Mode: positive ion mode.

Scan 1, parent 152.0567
152.057:999[precursor] 136.014:19 135.030:107[C5H3N4O+] 128.045:27 110.035:100[C4H4N3O+] 109.051:10[C4H5N4+]
Annotation: Ion formula C5H6N5O+; adduct and structure open. Eluted at 0.3 min.

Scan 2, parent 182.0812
165.055:398[C9H9O3+] 147.044:187[C9H7O2+] 137.079:45 136.076:999[C8H10NO+] 123.044:357[C7H7O2+] 119.049:232[C8H7O+] 91.054:69[C7H7+]
Annotation: Putatively Tyrosine (C9H11NO3, [M+H]+): NC(Cc1ccc(O)cc1)C(=O)O A positional isomer or stereoisomer could give the same spectrum. Eluted at 0.3 min.

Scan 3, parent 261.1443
261.144:999[precursor] 215.139:280[C10H19N2O3+] 145.050:85[C6H9O4+] 144.102:34[C7H14NO2+] 100.076:24[C5H10NO+] 86.097:41[C5H12N+] 85.029:410[C4H5O2+] 60.081:64[C3H10N+]
Annotation: Ion formula C11H21N2O5+; adduct and structure open. Eluted at 0.4 min.

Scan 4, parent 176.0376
176.038:999[precursor] 158.027:75[C6H8NO2S+] 148.043:254[C5H10NO2S+] 132.011:90[C4H6NO2S+] 131.016:63[C5H7O2S+] 130.032:851[C5H8NOS+] 112.021:380[C5H6NS+] 105.000:207[C3H5O2S+] 104.016:42[C3H6NOS+] 102.037:87[C4H8NS+] 86.990:168[C3H3OS+] 86.006:419[C3H4NS+] 85.011:35[C4H5S+] 84.044:686[C4H6NO+] 72.045:61[C3H6NO+] 58.995:122[C2H3S+]
Annotation: Ion formula C6H10NO3S+; adduct and structure open. Eluted at 0.4 min.
Chance of each structure: 0.35 2-acetyl-1,3-thiazolidine-4-carboxylic acid, CC(=O)C1NC(C(=O)O)CS1 as [M+H]+; 0.04 2-(1,2-dihydroxyethyl)-1,3-thiazolidine-4-carboxylic acid, O=C(O)C1CSC(C(O)CO)N1 as [M+H-H2O]+; 0.03 O=CCC1NC(C(=O)O)CS1 as [M+H]+ (in silico); 0.58 something else

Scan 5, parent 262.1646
262.165:735[precursor] 185.081:43[C9H13O4+] 145.050:231[C6H9O4+] 85.029:999[C4H5O2+] 60.081:108[C3H10N+] 59.050:41[C3H7O+]
Annotation: [M+H]+ of CAR 5:0;O, C12H23NO5 (rule-based lipid annotation). Eluted at 0.4 min.

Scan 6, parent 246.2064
246.206:999[precursor] 200.076:24 146.118:314[C7H16NO2+] 132.076:24 106.087:186[C4H12NO2+] 102.091:291[C5H12NO+] 100.076:44[C5H10NO+] 87.906:21 86.096:44[C5H12N+] 84.081:32[C5H10N+] 73.029:37[C3H5O2+] 70.065:440[C4H8N+] 62.060:24[C2H8NO+]
Annotation: Ion formula C13H28NO3+; adduct and structure open. Eluted at 0.4 min.
Chance of each structure for C13H27NO3 [M+H]+: 0.17 CC1(C)CC(O)CC(C)(C)N1CCOCCO (in silico); 0.83 something else

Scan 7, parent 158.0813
158.081:409[precursor] 146.961:68 140.071:192[C7H10NO2+] 135.946:65 128.951:147 125.003:113 112.076:999[C6H10NO+] 112.022:106 106.992:85 94.065:91[C6H8N+] 90.948:50 88.039:289[C3H6NO2+] 87.044:473[C4H7O2+] 84.081:140[C5H10N+] 72.045:216[C3H6NO+] 69.070:50[C5H9+] 69.034:171[C4H5O+] 57.034:43[C3H5O+] 55.935:127
Annotation: Ion formula C7H12NO3+; adduct and structure open. Eluted at 0.5 min.

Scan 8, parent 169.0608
169.061:135[precursor] 151.050:92[C7H7N2O2+] 125.071:999[C6H9N2O+] 97.076:145[C5H9N2+]
Annotation: Ion formula C7H9N2O3+; adduct and structure open. Eluted at 0.5 min.

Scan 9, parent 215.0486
215.049:146[precursor] 169.061:999[C7H9N2O3+] 125.071:318[C6H9N2O+]
Annotation: Best ion formula, uncertain: C8H11N2O3S+. Eluted at 0.5 min.

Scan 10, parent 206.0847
187.917:49 146.982:60 122.027:223[C3H8NO2S+] 120.081:65[C8H10N+] 117.037:999[C5H9OS+] 113.115:41 85.065:201[C5H9O+]
Annotation: Ion C8H16NO3S+, likely [M+H]+ of C8H15NO3S; structure open. Eluted at 0.5 min.

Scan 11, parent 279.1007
279.098:55[precursor] 237.067:42 221.018:45 168.066:79[C8H10NO3+] 150.058:999[C5H12NO2S+ (*NC(CCSC)C(=O)O)] 133.032:801[C5H9O2S+ (*C(CCSC)C(=O)O)] 130.050:177[C5H8NO3+ (*C(=O)CCC(N)C(=O)O)] 104.053:866[C4H10NS+] 102.055:59[C4H8NO2+ (*CCC(N)C(=O)O)] 84.045:463[C4H6NO+] 70.065:164 56.050:244[C3H6N+]
Annotation: [M+H]+ of gamma-Glutamylmethionine (C10H18N2O5S); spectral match. CSCCC(NC(=O)CCC(N)C(=O)O)C(=O)O. Eluted at 0.5 min.

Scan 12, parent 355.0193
257.042:180[C7H14O8P+] 127.039:81[C6H7O3+] 113.000:999[CH6O4P+] 109.028:613[C6H5O2+] 98.984:294[H4O4P+] 81.034:284[C5H5O+]
Annotation: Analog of Inositol 3,4-bisphosphate (O=P(O)(O)OC1C(O)C(O)C(O)C(O)C1OP(=O)(O)O); mass difference +14.0157, +CH2. Formula C7H16O12P2, [M+H]+. The formula is firmer than the structure. Eluted at 0.5 min.

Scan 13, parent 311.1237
311.121:93[precursor] 248.092:63[C13H14NO4+] 214.127:148 213.123:679 202.086:49[C12H12NO2+] 182.081:782[C9H12NO3+] 179.791:45 165.055:999[C9H9O3+] 147.044:92[C9H7O2+] 136.076:794[C8H10NO+] 130.050:63[C5H8NO3+] 126.055:143 123.044:188[C7H7O2+] 116.071:157 98.060:159 84.081:44 84.045:404[C4H6NO+] 71.068:45 70.065:658
Annotation: Formula C14H18N2O6, ion [M+H]+. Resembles Glutamyltyrosine (NC(CCC(O)=NC(Cc1ccc(O)cc1)C(=O)O)C(=O)O) but not peak for peak; possibly an isomer. Eluted at 0.5 min.

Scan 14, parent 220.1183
220.118:291[precursor] 202.107:309[C9H16NO4+] 184.097:225[C9H14NO3+] 142.086:62[C7H12NO2+] 124.076:118[C7H10NO+] 116.034:152[C4H6NO3+ (*C(=O)NCCC(=O)O)] 103.075:87[C5H11O2+ (*C(O)C(C)(C)CO)] 98.024:94[C4H4NO2+] 95.049:40[C6H7O+] 90.055:999[C3H8NO2+] 85.065:80[C5H9O+] 72.045:96[C3H6NO+]
Annotation: [M+H]+, C9H17NO5, CC(C)(CO)C(O)C(=O)NCCC(=O)O, pantothenic acid [level 2] No standard was run, so an isomer is possible. Eluted at 0.5 min.

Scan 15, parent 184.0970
184.097:978[precursor] 178.970:54 166.086:194[C9H12NO2+] 142.086:175[C7H12NO2+] 125.000:220 124.076:999[C7H10NO+] 113.060:108[C6H9O2+] 102.091:110[C5H12NO+] 96.081:58[C6H10N+] 95.049:216[C6H7O+] 86.097:478[C5H12N+] 60.081:61[C3H10N+]
Annotation: Ion formula C9H14NO3+; adduct and structure open. Eluted at 0.6 min.

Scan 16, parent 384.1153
384.115:117[precursor] 253.076:60 252.073:999[C9H10N5O4+ (*n1cnc2c(NC(CC(=O)O)C(=O)O)ncnc21)] 234.062:103 206.068:73[C8H8N5O2+] 192.052:64[C7H6N5O2+] 188.057:70[C8H6N5O+] 162.077:112[C7H8N5+] 136.062:92[C5H6N5+ protonated adenine]
Annotation: [M+H]+, C14H17N5O8, O=C(O)CC(Nc1ncnc2c1ncn2C1OC(CO)C(O)C1O)C(=O)O, S-N6-succinyladenosine [level 2] Regioisomers cannot be ruled out by MS2. Eluted at 0.6 min.

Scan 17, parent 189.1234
172.043:46 162.055:53 144.048:49 143.118:260[C7H15N2O+] 132.102:556[C6H14NO2+] 132.012:54 126.037:81 98.060:76[C5H8NO+] 86.097:999[C5H12N+] 86.006:63
Annotation: Ion C8H17N2O3+, likely [M+H]+ of C8H16N2O3; structure open. Eluted at 0.6 min.
Chance of each structure for C8H16N2O3 [M+H]+: 0.40 Gly-Leu, CC(C)CC(NC(=O)CN)C(=O)O; 0.06 Gly-Ile, CCC(C)C(NC(=O)CN)C(=O)O; 0.54 something else

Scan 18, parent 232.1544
232.154:356[precursor] 204.934:61 173.081:166[C8H13O4+] 158.927:73 85.029:999[C4H5O2+] 84.960:88 60.081:90[C3H10N+]
Annotation: Fragments are those of a acylcarnitine. Mass fits CAR 4:0, C11H21NO4, as [M+H]+. Eluted at 0.6 min.

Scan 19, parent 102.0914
102.091:999[precursor] 97.008:185 85.065:81[C5H9O+] 84.960:187 84.081:195[C5H10N+] 78.997:57 73.052:45 71.952:34 67.055:46[C5H7+] 60.987:33 57.070:579[C4H9+] 57.034:30[C3H5O+] 56.965:27
Annotation: Ion formula C5H12NO+; adduct and structure open. Possibly formed in the source. Eluted at 0.7 min.

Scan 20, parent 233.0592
233.059:605[precursor] 215.048:261[C8H11N2O3S+] 204.934:126 187.054:167[C7H11N2O2S+] 176.939:73 169.061:640[C7H9N2O3+] 158.928:156 158.027:71[C6H8NO2S+] 143.027:200[C5H7N2OS+] 140.017:196[C6H6NOS+] 130.032:999[C5H8NOS+] 116.017:188[C4H6NOS+] 114.037:578[C5H8NS+] 112.022:322[C5H6NS+] 102.037:75[C4H8NS+] 86.006:112[C3H4NS+] 85.028:112[C4H5O2+] 84.960:146 84.045:732[C4H6NO+] 76.040:210[C2H6NO2+]
Annotation: Ion formula C8H13N2O4S+; adduct and structure open. Eluted at 0.7 min.

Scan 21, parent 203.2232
203.223:135[precursor] 138.055:74 129.139:999[C7H17N2+ (*CCCCNCCCN)] 112.112:968 84.081:86[C5H10N+] 72.081:41[C4H10N+] 58.066:51[C3H8N+]
Annotation: C10H26N4, seen as [M+H]+. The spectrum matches Spermine, NCCCNCCCCNCCCN (MSI level 2). No standard was run, so an isomer is possible. Eluted at 0.7 min.

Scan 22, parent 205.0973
189.074:44 188.071:999[C11H10NO2+] 170.060:72[C11H8NO+] 159.092:118[C10H11N2+] 146.060:929[C9H8NO+] 144.080:127[C10H10N+] 132.081:87[C9H10N+] 130.142:112 118.065:71[C8H8N+] 113.116:94 112.076:92 100.076:84
Annotation: Tryptophan, C11H12N2O2, [M+H]+, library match (level 2). SMILES NC(Cc1c[nH]c2ccccc12)C(=O)O The spectrum does not separate it from O=C(O)CNCc1c[nH]c2ccccc12. Eluted at 0.9 min.

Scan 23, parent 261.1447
261.145:157[precursor] 244.117:145[C11H18NO5+] 205.118:41 198.113:75[C10H16NO3+] 132.102:718[C6H14NO2+] 130.050:142[C5H8NO3+] 86.097:999[C5H12N+] 84.045:389[C4H6NO+]
Annotation: [M+H]+ of gamma-Glutamylleucine (C11H20N2O5); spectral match. OC(CCC(N)C(=O)O)=NC(CC(C)C)C(=O)O A positional isomer or stereoisomer could give the same spectrum. Eluted at 1.0 min.

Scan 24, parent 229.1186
229.119:52[precursor] 170.081:999[C8H12NO3+] 130.050:270[C5H8NO3+] 124.076:44[C7H10NO+] 100.076:45[C5H10NO+] 84.960:49 84.045:232[C4H6NO+]
Annotation: Ion formula C10H17N2O4+; adduct and structure open. Class: Carboxylic acids and derivatives. Eluted at 1.0 min.

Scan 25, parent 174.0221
174.022:445[precursor] 132.011:414[C4H6NO2S+] 128.016:904[C5H6NOS+] 86.006:999[C3H4NS+]
Annotation: Ion C6H8NO3S+, likely [M+H]+ of C6H7NO3S; structure open. Eluted at 1.1 min.
Chance of each structure for C6H7NO3S [M+H]+: 0.21 CC(=O)C1=NC(C(=O)O)CS1 (in silico); 0.07 7-oxo-4-thia-1-azabicyclo[3.2.0]heptane-2-carboxylic acid, O=C(O)C1CSC2CC(=O)N21; 0.72 something else

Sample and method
Organism: Mus musculus
MS platform: Q Exactive
Preparation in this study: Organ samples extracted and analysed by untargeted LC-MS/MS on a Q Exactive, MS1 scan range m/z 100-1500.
This injection: sex: female; material: brain
Dataset: ABX 3D Mouse Plates 22-28
Repository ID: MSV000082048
